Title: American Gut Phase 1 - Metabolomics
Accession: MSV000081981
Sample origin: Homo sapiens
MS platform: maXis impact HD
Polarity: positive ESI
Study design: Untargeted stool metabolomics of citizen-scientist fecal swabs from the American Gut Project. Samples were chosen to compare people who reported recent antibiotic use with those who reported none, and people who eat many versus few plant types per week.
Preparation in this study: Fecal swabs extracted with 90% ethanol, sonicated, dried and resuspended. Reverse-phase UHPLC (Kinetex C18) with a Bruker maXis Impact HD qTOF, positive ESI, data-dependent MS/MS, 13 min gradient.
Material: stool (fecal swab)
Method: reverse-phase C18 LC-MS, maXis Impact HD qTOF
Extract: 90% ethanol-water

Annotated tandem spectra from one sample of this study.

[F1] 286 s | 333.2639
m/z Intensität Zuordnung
81.0690 0.05 C6H9+
85.0671 0.04
85.1009 0.03
95.0847 0.17 C7H11+
97.0643 0.03
107.0868 0.06
109.0999 0.07
113.0949 0.16 C7H13O+
121.1011 0.07 C9H13+
127.1111 0.13 C8H15O+
128.1137 0.03
131.0847 0.04 C10H11+
133.1025 0.09
135.1164 0.07 C10H15+
139.1133 0.06
147.1188 0.04
149.1320 0.03
153.1324 0.07
165.1282 0.05
169.1252 0.03
170.1242 0.03
183.1373 0.08 C11H19O2+
187.1333 0.07 C10H19O3+
201.1482 0.08 C11H21O3+
203.1297 0.07
217.1442 0.04
223.1714 0.03
233.2204 0.04
262.2229 0.03
279.2325 1.00 C18H31O2+
280.2357 0.26
297.2429 0.15 C18H33O3+
298.2409 0.05
Assignment: Ion C18H37O5+, likely [M+H]+ of C18H36O5; structure open. Class: Fatty Acyls.
Chance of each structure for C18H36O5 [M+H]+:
- 0.09 10,11,12-trihydroxyoctadecanoic acid, CCCCCCC(O)C(O)C(O)CCCCCCCCC(=O)O
- 0.04 9,11,12-trihydroxyoctadecanoic acid, CCCCCCC(O)C(O)CC(O)CCCCCCCC(=O)O
- 0.04 9,10,12-trihydroxyoctadecanoic acid, CCCCCCC(O)CC(O)C(O)CCCCCCCC(=O)O
- 0.03 Isophloionolic acid, O=C(O)CCCCCCCC(O)C(O)CCCCCCCCO
- 0.80 not listed

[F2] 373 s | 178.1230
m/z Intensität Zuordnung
91.0544 0.10 C7H7+
119.0494 0.21 C8H7O+
120.9263 0.04
178.1217 1.00 precursor
Assignment: Ion formula C11H16NO+; adduct and structure open.

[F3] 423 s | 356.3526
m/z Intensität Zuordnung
79.0561 0.07
111.1146 0.07
117.0755 0.13
123.1216 0.09
125.1008 0.09
125.1368 0.09
135.1139 0.05
147.0814 0.06
174.1388 0.07
178.0768 0.05
184.1697 0.06 C11H22NO+
185.1400 0.13
198.1874 0.06
286.2649 0.09
296.2815 0.08
301.1853 0.05
313.2943 0.07
315.3010 0.07
321.3188 0.24
322.3143 0.06
331.3145 0.08
332.3056 0.08
336.3400 0.08
338.3428 1.00 C22H44NO+
339.1182 0.07
339.3435 0.10
340.3310 0.05
349.3062 0.05
354.3226 0.17
356.3523 0.08 precursor
Assignment: Ion formula C22H46NO2+; adduct and structure open.

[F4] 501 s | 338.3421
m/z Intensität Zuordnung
81.0699 0.03 C6H9+
83.0858 0.04 C6H11+
86.0614 0.02
97.0647 0.02 C6H9O+
97.1009 0.07 C7H13+
100.0755 0.02 C5H10NO+
107.0849 0.01 C8H11+
111.0805 0.01 C7H11O+
111.1178 0.02
112.1210 0.01
114.0906 0.02 C6H12NO+
121.1003 0.03 C9H13+
123.1138 0.02
125.1326 0.02 C9H17+
128.1057 0.03
135.1163 0.05 C10H15+
139.1107 0.02 C9H15O+
139.1473 0.01 C10H19+
149.1322 0.02 C11H17+
163.1476 0.01 C12H19+
167.1481 0.01
170.1540 0.02 C10H20NO+
184.1658 0.01
191.1772 0.01
198.1831 0.02
212.2038 0.03
240.2352 0.01
247.2423 0.01
255.2569 0.01
268.2621 0.01 C17H34NO+
282.2733 0.01
303.3050 0.07 C22H39+
304.3088 0.02
321.3145 0.13 C22H41O+
322.3199 0.04
338.3430 1.00 precursor
Assignment: Ion C22H44NO+, likely [M+H]+ of C22H43NO; structure open.

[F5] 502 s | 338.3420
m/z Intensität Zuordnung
81.0672 0.01
83.0854 0.03 C6H11+
85.1002 0.02 C6H13+
95.0857 0.02 C7H11+
97.0656 0.02 C6H9O+
97.1008 0.06 C7H13+
100.0758 0.01 C5H10NO+
109.1015 0.02 C8H13+
111.0802 0.02 C7H11O+
111.1147 0.02
114.0919 0.02 C6H12NO+
121.1013 0.03 C9H13+
125.0973 0.01
125.1318 0.02 C9H17+
128.1068 0.04 C7H14NO+
135.1180 0.02
139.1141 0.01
139.1475 0.01 C10H19+
142.1236 0.02
149.1315 0.02 C11H17+
153.1271 0.01 C10H17O+
163.1476 0.01 C12H19+
170.1534 0.01 C10H20NO+
184.1706 0.02
198.1885 0.01
212.1999 0.01 C13H26NO+
226.2185 0.01
240.2349 0.01
254.2504 0.01
268.2654 0.01
303.3042 0.06 C22H39+
304.3116 0.01
321.2770 0.01
321.3156 0.16 C22H41O+
322.3169 0.04
338.3421 1.00 precursor
Assignment: Ion C22H44NO+, likely [M+H]+ of C22H43NO; structure open.

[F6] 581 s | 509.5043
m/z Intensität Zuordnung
141.1270 0.02
158.9643 0.04
169.0711 0.03
174.9427 0.03
175.1105 0.03
185.1237 0.04
225.2331 0.05 C14H29N2+
226.2206 0.10
253.2632 0.14 C16H33N2+
254.2480 0.77 C16H32NO+
255.2509 0.04
255.2772 0.03
256.2585 0.07
257.2428 0.02
271.2733 0.19 C16H35N2O+
272.2829 0.08
281.2370 0.03
281.2596 0.03
281.2954 0.10 C18H37N2+
282.2775 0.62 C18H36NO+
283.1835 0.03
283.2832 0.15
299.3051 0.22 C18H39N2O+
300.3232 0.04
301.3081 0.04
309.3115 0.03
310.3145 0.06
327.2669 0.02
339.1620 0.03
422.8112 0.04
471.4289 0.02
493.3763 0.03
506.5245 0.02
509.5053 1.00 precursor
Assignment: Ion C32H65N2O2+, likely [M+H]+ of C32H64N2O2; structure open.
Chance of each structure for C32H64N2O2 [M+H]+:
- 0.50 N-[2-(tetradecanoylamino)ethyl]hexadecanamide, CCCCCCCCCCCCCCCC(=O)NCCNC(=O)CCCCCCCCCCCCC
- 0.50 not listed
